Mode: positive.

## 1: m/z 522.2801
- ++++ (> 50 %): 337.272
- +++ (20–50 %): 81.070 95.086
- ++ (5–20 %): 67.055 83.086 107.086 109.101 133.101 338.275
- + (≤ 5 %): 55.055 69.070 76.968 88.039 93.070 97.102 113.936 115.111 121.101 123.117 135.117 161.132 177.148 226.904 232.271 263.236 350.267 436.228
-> The ion is C24H45NO9P+. Class: Glycerophospholipids. RT = 606 s.
Peak assignments: 55.055: C4H7+; 67.055: C5H7+; 81.070: C6H9+; 83.086: C6H11+; 88.039: C3H6NO2+; 93.070: C7H9+; 95.086: C7H11+; 97.102: C7H13+; 107.086: C8H11+; 109.101: C8H13+; 121.101: C9H13+; 123.117: C9H15+; 133.101: C10H13+; 161.132: C12H17+; 263.236: C18H31O+; 337.272: C21H37O3+ (C3H8NO6P lost)

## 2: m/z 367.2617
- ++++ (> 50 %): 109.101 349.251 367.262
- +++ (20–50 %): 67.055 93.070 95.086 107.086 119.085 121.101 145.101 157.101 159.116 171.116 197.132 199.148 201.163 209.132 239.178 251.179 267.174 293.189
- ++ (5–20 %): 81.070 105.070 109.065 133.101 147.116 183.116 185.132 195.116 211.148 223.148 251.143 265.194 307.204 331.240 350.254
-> The ion is C25H35O2+. Class: Prenol lipids. RT = 608 s.
Peak assignments: 67.055: C5H7+; 81.070: C6H9+; 93.070: C7H9+; 95.086: C7H11+; 105.070: C8H9+; 107.086: C8H11+; 109.065: C7H9O+; 109.101: C8H13+; 119.085: C9H11+; 121.101: C9H13+; 133.101: C10H13+; 145.101: C11H13+; 147.116: C11H15+; 157.101: C12H13+; 159.116: C12H15+; 171.116: C13H15+ (C12H20O2 lost); 183.116: C14H15+ (C11H20O2 lost); 185.132: C14H17+ (C11H18O2 lost); 195.116: C15H15+ (C10H20O2 lost); 197.132: C15H17+ (C10H18O2 lost); 199.148: C15H19+ (C10H16O2 lost); 201.163: C15H21+ (C10H14O2 lost); 209.132: C16H17+ (C9H18O2 lost); 211.148: C16H19+ (C9H16O2 lost); 223.148: C17H19+ (C8H16O2 lost); 239.178: C18H23+ (C7H12O2 lost); 251.143: C18H19O+ (C7H16O lost); 251.179: C19H23+ (C6H12O2 lost); 265.194: C20H25+ (C5H10O2 lost); 267.174: C19H23O+ (C6H12O lost); 293.189: C21H25O+ (C4H10O lost); 307.204: C22H27O+ (C3H8O lost); 331.240: C25H31+ (2 H2O lost); 349.251: C25H33O+ (H2O lost); 367.262: C25H35O2+ (precursor)

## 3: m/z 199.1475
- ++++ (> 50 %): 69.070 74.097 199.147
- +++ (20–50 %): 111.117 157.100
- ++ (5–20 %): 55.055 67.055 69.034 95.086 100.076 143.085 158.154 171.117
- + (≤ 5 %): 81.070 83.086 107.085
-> The ion is C15H19+. RT = 614 s.
Peak assignments: 55.055: C4H7+ (C11H12 lost); 67.055: C5H7+ (C10H12 lost); 69.070: C5H9+ (C10H10 lost); 81.070: C6H9+ (C9H10 lost); 83.086: C6H11+ (C9H8 lost); 95.086: C7H11+ (C8H8 lost); 107.085: C8H11+ (C7H8 lost); 111.117: C8H15+ (C7H4 lost); 143.085: C11H11+ (C4H8 lost); 157.100: C12H13+ (C3H6 lost); 171.117: C13H15+ (C2H4 lost); 199.147: C15H19+ (precursor)

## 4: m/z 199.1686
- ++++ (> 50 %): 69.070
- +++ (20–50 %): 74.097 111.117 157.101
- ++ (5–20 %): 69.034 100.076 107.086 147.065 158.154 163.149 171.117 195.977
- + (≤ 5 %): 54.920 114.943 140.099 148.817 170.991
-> Likely formula C12H22O2 ([M+H]+, ion C12H23O2+). RT = 615 s.
Peak assignments: 69.034: C4H5O+ (C8H18O lost); 69.070: C5H9+ (C7H14O2 lost); 107.086: C8H11+ (C4H12O2 lost); 111.117: C8H15+ (C4H8O2 lost); 163.149: C12H19+ (2 H2O lost)

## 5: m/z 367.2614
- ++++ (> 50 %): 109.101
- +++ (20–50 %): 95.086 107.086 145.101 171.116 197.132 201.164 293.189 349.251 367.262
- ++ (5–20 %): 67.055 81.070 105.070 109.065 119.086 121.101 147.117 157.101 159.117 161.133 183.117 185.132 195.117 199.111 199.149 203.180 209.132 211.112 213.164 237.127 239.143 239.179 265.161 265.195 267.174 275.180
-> The ion is C25H35O2+. Class: Prenol lipids. RT = 618 s.
Peak assignments: 67.055: C5H7+; 81.070: C6H9+; 95.086: C7H11+; 105.070: C8H9+; 107.086: C8H11+; 109.065: C7H9O+; 109.101: C8H13+; 119.086: C9H11+; 121.101: C9H13+; 145.101: C11H13+; 147.117: C11H15+; 157.101: C12H13+; 159.117: C12H15+; 161.133: C12H17+; 171.116: C13H15+ (C12H20O2 lost); 183.117: C14H15+ (C11H20O2 lost); 185.132: C14H17+ (C11H18O2 lost); 195.117: C15H15+ (C10H20O2 lost); 197.132: C15H17+ (C10H18O2 lost); 199.111: C14H15O+ (C11H20O lost); 199.149: C15H19+ (C10H16O2 lost); 201.164: C15H21+ (C10H14O2 lost); 203.180: C15H23+ (C10H12O2 lost); 209.132: C16H17+ (C9H18O2 lost); 211.112: C15H15O+ (C10H20O lost); 213.164: C16H21+ (C9H14O2 lost); 237.127: C17H17O+ (C8H18O lost); 239.143: C17H19O+ (C8H16O lost); 239.179: C18H23+ (C7H12O2 lost); 265.195: C20H25+ (C5H10O2 lost); 267.174: C19H23O+ (C6H12O lost); 293.189: C21H25O+ (C4H10O lost); 349.251: C25H33O+ (H2O lost); 367.262: C25H35O2+ (precursor)

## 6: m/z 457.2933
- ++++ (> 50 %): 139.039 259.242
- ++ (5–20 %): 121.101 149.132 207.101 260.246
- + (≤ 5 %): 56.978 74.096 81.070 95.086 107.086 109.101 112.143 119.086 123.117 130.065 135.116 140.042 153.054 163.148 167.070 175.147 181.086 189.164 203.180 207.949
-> Likely formula C28H40O5 ([M+H]+, ion C28H41O5+). Class: Naphthopyrans. RT = 619 s.
Candidates for C28H40O5 [M+H]+, with the chance of each: Aszonapyrone A, C=C1CCC2C(C)(CCC3C(C)(C)C(OC(C)=O)CCC32C)C1Cc1c(O)cc(C)oc1=O 0.30; Chevalone C, CC(=O)OC1CCC2(C)C(CCC3(C)C4Cc5c(oc(C)cc5=O)OC4(C)CCC32)C1(C)C 0.24; Chevalone B, CC(=O)OC1CCC2(C)C(CCC3(C)C4Cc5c(cc(C)oc5=O)OC4(C)CCC32)C1(C)C 0.14; Sartorypyrone A, C=C1CCC(OC(C)=O)C(C)(C)C1CCC(C)=CCCC(C)=CCc1c(O)cc(C)oc1=O 0.08; sartorypyrone G, C=C1CCC2C(C)(C)C(OC(C)=O)CCC2(C)C1CCC(C)=CCc1c(O)cc(C)oc1=O 0.06; not listed 0.18
Peak assignments: 121.101: C9H13+; 139.039: C7H7O3+; 149.132: C11H17+; 203.180: C15H23+; 207.101: C12H15O3+; 259.242: C19H31+ (C9H10O5 lost)

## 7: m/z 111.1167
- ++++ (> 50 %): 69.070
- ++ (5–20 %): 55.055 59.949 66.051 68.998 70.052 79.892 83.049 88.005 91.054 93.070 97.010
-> The ion is C8H15+. RT = 623 s.
Peak assignments: 55.055: C4H7+ (C4H8 lost); 69.070: C5H9+ (C3H6 lost)

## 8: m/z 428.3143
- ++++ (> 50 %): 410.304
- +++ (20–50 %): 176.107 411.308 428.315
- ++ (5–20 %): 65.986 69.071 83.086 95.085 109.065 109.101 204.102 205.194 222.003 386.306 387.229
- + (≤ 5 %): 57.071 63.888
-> Likely formula C27H41NO3 ([M+H]+, ion C27H42NO3+). RT = 623 s.
Candidates for C27H41NO3 [M+H]+, with the chance of each: Sipeimone, CC1CCC2N(C1)CC1C3CC4C(CC(=O)C5CC(=O)CCC54C)C3CCC1C2(C)O 0.13; CC(C)=CC=CC(C)C1CCC2(C)CC3C4=C(CCC12)C(=O)N(CCO)C4CC3(C)O 0.03; not listed 0.84
Peak assignments: 57.071: C4H9+; 69.071: C5H9+; 83.086: C6H11+; 95.085: C7H11+; 109.065: C7H9O+; 109.101: C8H13+; 176.107: C11H14NO+; 204.102: C12H14NO2+; 205.194: C15H25+; 386.306: C25H40NO2+ (C2H2O lost); 410.304: C27H40NO2+ (H2O lost); 428.315: C27H42NO3+ (precursor)

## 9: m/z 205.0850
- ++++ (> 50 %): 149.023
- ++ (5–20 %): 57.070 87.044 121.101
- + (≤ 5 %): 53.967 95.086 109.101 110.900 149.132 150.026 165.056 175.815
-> The ion is C12H13O3+. RT = 624 s.
Peak assignments: 57.070: C4H9+ (C8H4O3 lost); 87.044: C4H7O2+ (C8H6O lost); 121.101: C9H13+ (C3O3 lost); 149.023: C8H5O3+ (C4H8 lost)

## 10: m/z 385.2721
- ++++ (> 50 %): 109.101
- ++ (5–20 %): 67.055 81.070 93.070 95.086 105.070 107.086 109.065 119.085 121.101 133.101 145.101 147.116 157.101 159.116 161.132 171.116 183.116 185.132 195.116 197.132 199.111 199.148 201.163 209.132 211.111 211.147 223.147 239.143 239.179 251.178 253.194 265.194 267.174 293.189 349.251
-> The ion is C25H37O3+. Class: Prenol lipids. RT = 625 s.
Peak assignments: 67.055: C5H7+; 81.070: C6H9+; 93.070: C7H9+; 95.086: C7H11+; 105.070: C8H9+; 107.086: C8H11+; 109.065: C7H9O+; 109.101: C8H13+; 119.085: C9H11+; 121.101: C9H13+; 133.101: C10H13+; 145.101: C11H13+; 147.116: C11H15+; 157.101: C12H13+; 159.116: C12H15+; 161.132: C12H17+; 171.116: C13H15+; 183.116: C14H15+; 185.132: C14H17+; 195.116: C15H15+ (C10H22O3 lost); 197.132: C15H17+ (C10H20O3 lost); 199.111: C14H15O+ (C11H22O2 lost); 199.148: C15H19+ (C10H18O3 lost); 201.163: C15H21+ (C10H16O3 lost); 209.132: C16H17+ (C9H20O3 lost); 211.111: C15H15O+ (C10H22O2 lost); 211.147: C16H19+ (C9H18O3 lost); 223.147: C17H19+ (C8H18O3 lost); 239.143: C17H19O+ (C8H18O2 lost); 239.179: C18H23+ (C7H14O3 lost); 251.178: C19H23+ (C6H14O3 lost); 253.194: C19H25+ (C6H12O3 lost); 265.194: C20H25+ (C5H12O3 lost); 267.174: C19H23O+ (C6H14O2 lost); 349.251: C25H33O+ (2 H2O lost)

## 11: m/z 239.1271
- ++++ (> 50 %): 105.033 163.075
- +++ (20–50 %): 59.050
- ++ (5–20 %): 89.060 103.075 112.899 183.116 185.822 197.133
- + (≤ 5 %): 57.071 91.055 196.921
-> Likely formula C13H18O4 ([M+H]+, ion C13H19O4+). RT = 629 s.
Candidates for C13H18O4 [M+H]+, with the chance of each: 2-[2-(2-methoxyethoxy)ethoxy]-1-phenylethanone, COCCOCCOCC(=O)c1ccccc1 0.14; 1-(2-hydroxypropoxy)propan-2-yl benzoate, CC(O)COCC(C)OC(=O)c1ccccc1 0.09; not listed 0.77
Peak assignments: 59.050: C3H7O+ (C10H12O3 lost); 89.060: C4H9O2+ (C9H10O2 lost); 91.055: C7H7+ (C6H12O4 lost); 103.075: C5H11O2+ (C8H8O2 lost); 105.033: C7H5O+ (C6H14O3 lost); 163.075: C10H11O2+ (C3H8O2 lost)

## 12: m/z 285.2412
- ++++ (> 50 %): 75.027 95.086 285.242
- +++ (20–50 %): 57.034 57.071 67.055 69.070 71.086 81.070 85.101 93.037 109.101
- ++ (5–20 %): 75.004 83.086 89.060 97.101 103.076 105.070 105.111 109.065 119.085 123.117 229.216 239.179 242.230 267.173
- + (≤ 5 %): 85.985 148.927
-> The ion is C17H33O3+. Class: Glycerolipids. RT = 631 s.
Peak assignments: 57.034: C3H5O+; 57.071: C4H9+; 67.055: C5H7+; 69.070: C5H9+; 71.086: C5H11+; 81.070: C6H9+; 83.086: C6H11+; 85.101: C6H13+; 95.086: C7H11+ (C10H22O3 lost); 97.101: C7H13+ (C10H20O3 lost); 103.076: C5H11O2+ (C12H22O lost); 105.070: C8H9+ (C9H24O3 lost); 109.065: C7H9O+ (C10H24O2 lost); 109.101: C8H13+ (C9H20O3 lost); 119.085: C9H11+ (C8H22O3 lost); 123.117: C9H15+ (C8H18O3 lost); 229.216: C14H29O2+ (C3H4O lost); 285.242: C17H33O3+ (precursor)

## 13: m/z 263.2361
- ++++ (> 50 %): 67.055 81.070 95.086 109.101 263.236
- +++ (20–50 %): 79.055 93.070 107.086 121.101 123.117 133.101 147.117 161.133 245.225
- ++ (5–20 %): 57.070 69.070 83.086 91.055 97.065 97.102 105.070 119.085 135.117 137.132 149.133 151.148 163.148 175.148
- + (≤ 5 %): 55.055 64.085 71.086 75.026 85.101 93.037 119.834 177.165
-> The ion is C18H31O+. Class: Fatty Acyls. RT = 632 s.
Peak assignments: 55.055: C4H7+; 57.070: C4H9+; 67.055: C5H7+ (C13H24O lost); 69.070: C5H9+ (C13H22O lost); 71.086: C5H11+ (C13H20O lost); 79.055: C6H7+ (C12H24O lost); 81.070: C6H9+ (C12H22O lost); 83.086: C6H11+ (C12H20O lost); 85.101: C6H13+ (C12H18O lost); 91.055: C7H7+ (C11H24O lost); 93.070: C7H9+ (C11H22O lost); 95.086: C7H11+ (C11H20O lost); 97.065: C6H9O+ (C12H22 lost); 97.102: C7H13+ (C11H18O lost); 105.070: C8H9+ (C10H22O lost); 107.086: C8H11+ (C10H20O lost); 109.101: C8H13+ (C10H18O lost); 119.085: C9H11+ (C9H20O lost); 121.101: C9H13+ (C9H18O lost); 123.117: C9H15+ (C9H16O lost); 133.101: C10H13+ (C8H18O lost); 135.117: C10H15+ (C8H16O lost); 137.132: C10H17+ (C8H14O lost); 147.117: C11H15+ (C7H16O lost); 149.133: C11H17+ (C7H14O lost); 151.148: C11H19+ (C7H12O lost); 161.133: C12H17+ (C6H14O lost); 163.148: C12H19+ (C6H12O lost); 175.148: C13H19+ (C5H12O lost); 245.225: C18H29+ (H2O lost); 263.236: C18H31O+ (precursor)

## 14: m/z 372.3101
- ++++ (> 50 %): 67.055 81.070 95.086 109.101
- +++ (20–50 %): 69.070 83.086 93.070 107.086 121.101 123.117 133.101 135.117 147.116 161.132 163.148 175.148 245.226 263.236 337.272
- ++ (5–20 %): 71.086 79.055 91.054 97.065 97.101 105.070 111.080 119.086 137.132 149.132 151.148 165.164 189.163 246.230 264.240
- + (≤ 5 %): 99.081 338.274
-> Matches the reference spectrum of MG 18:2: C21H38O4, ion [M+NH4]+. Class: monoacylglycerol. RT = 634 s.
Peak assignments: 71.086: C5H11+; 79.055: C6H7+; 81.070: C6H9+; 83.086: C6H11+; 91.054: C7H7+; 93.070: C7H9+; 95.086: C7H11+; 97.065: C6H9O+; 97.101: C7H13+; 99.081: C6H11O+; 105.070: C8H9+; 107.086: C8H11+; 109.101: C8H13+; 111.080: C7H11O+; 119.086: C9H11+; 121.101: C9H13+; 123.117: C9H15+; 133.101: C10H13+; 135.117: C10H15+; 137.132: C10H17+; 147.116: C11H15+; 149.132: C11H17+; 151.148: C11H19+; 161.132: C12H17+; 163.148: C12H19+; 165.164: C12H21+; 175.148: C13H19+ (C8H23NO4 lost); 189.163: C14H21+ (C7H21NO4 lost); 245.226: C18H29+ (C3H13NO4 lost); 263.236: C18H31O+ (C3H11NO3 lost); 337.272: C21H37O3+ (H2O + NH3 lost)

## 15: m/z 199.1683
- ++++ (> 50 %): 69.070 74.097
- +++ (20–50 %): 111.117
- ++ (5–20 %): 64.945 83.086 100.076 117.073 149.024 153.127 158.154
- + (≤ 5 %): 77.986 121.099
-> Likely formula C12H22O2 ([M+H]+, ion C12H23O2+). RT = 636 s.
Peak assignments: 69.070: C5H9+ (C7H14O2 lost); 83.086: C6H11+ (C6H12O2 lost); 111.117: C8H15+ (C4H8O2 lost); 153.127: C10H17O+ (C2H6O lost)

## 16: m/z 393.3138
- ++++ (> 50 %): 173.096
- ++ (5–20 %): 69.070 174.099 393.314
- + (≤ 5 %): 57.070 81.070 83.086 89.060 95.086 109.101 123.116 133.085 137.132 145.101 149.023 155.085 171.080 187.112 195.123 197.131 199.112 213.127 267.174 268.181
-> Likely formula C28H40O ([M+H]+, ion C28H41O+). Class: Steroids and steroid derivatives. RT = 638 s.
Candidates for C28H40O [M+H]+, with the chance of each: ergosta-4,6,8,22-tetraen-3-one, CC(C)C(C)C=CC(C)C1CCC2C3=C(CCC21C)C1(C)CCC(=O)C=C1C=C3 0.30; Cc1c2c(cc3c1CCC1(C)C3CCC1C(C)C=CC(C)C(C)C)CCC(=O)C2 (in silico) 0.03; not listed 0.67
Peak assignments: 69.070: C5H9+; 173.096: C12H13O+; 393.314: C28H41O+ (precursor)

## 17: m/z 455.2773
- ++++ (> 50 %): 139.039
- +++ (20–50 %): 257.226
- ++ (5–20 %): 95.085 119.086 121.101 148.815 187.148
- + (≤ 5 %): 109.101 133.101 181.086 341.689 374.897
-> Likely formula C28H38O5 ([M+H]+, ion C28H39O5+). RT = 642 s.
Peak assignments: 95.085: C7H11+; 109.101: C8H13+; 119.086: C9H11+; 121.101: C9H13+; 133.101: C10H13+; 139.039: C7H7O3+; 181.086: C10H13O3+; 187.148: C14H19+; 257.226: C19H29+ (C9H10O5 lost)

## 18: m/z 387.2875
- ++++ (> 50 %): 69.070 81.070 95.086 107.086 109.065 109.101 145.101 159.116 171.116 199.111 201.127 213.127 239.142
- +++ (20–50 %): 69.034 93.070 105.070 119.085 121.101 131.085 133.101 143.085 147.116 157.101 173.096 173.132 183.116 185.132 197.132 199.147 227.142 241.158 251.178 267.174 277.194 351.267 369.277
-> Likely formula C25H38O3 ([M+H]+, ion C25H39O3+). Class: Prenol lipids. RT = 642 s.
Candidates for C25H38O3 [M+H]+, with the chance of each: 6-epi-ophiobolin C, CC(C)=CCCC(C)C1CCC2(C)CC3C(C(=O)CC3(C)O)C(C=O)=CCC12 0.26; CC(C)=CC=CC(C)C1CCC2(C)CC3C4C(=CCC12)COC4(O)CC3(C)O 0.03; not listed 0.71
Peak assignments: 69.034: C4H5O+; 69.070: C5H9+; 81.070: C6H9+; 93.070: C7H9+; 95.086: C7H11+; 105.070: C8H9+; 107.086: C8H11+; 109.065: C7H9O+; 109.101: C8H13+; 119.085: C9H11+; 121.101: C9H13+; 131.085: C10H11+; 133.101: C10H13+; 143.085: C11H11+; 145.101: C11H13+; 147.116: C11H15+; 157.101: C12H13+; 159.116: C12H15+; 171.116: C13H15+; 173.096: C12H13O+; 173.132: C13H17+; 183.116: C14H15+; 185.132: C14H17+; 197.132: C15H17+ (C10H22O3 lost); 199.111: C14H15O+ (C11H24O2 lost); 199.147: C15H19+ (C10H20O3 lost); 201.127: C14H17O+ (C11H22O2 lost); 213.127: C15H17O+ (C10H22O2 lost); 227.142: C16H19O+ (C9H20O2 lost); 241.158: C17H21O+ (C8H18O2 lost); 351.267: C25H35O+ (2 H2O lost); 369.277: C25H37O2+ (H2O lost)

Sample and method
Organisms in the study include: Bacteria, Fungi
Instrument: Q Exactive Plus
Preparation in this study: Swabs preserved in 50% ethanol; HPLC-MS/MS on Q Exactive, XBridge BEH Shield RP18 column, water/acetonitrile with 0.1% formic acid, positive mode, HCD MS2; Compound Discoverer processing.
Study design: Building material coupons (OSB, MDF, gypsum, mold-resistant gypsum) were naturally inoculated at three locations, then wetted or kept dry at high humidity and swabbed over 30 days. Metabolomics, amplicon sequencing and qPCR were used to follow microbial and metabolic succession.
Material: building material coupon swab
Setting: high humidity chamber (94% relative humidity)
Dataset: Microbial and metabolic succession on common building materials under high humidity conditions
Tags: metabolomics, built environment
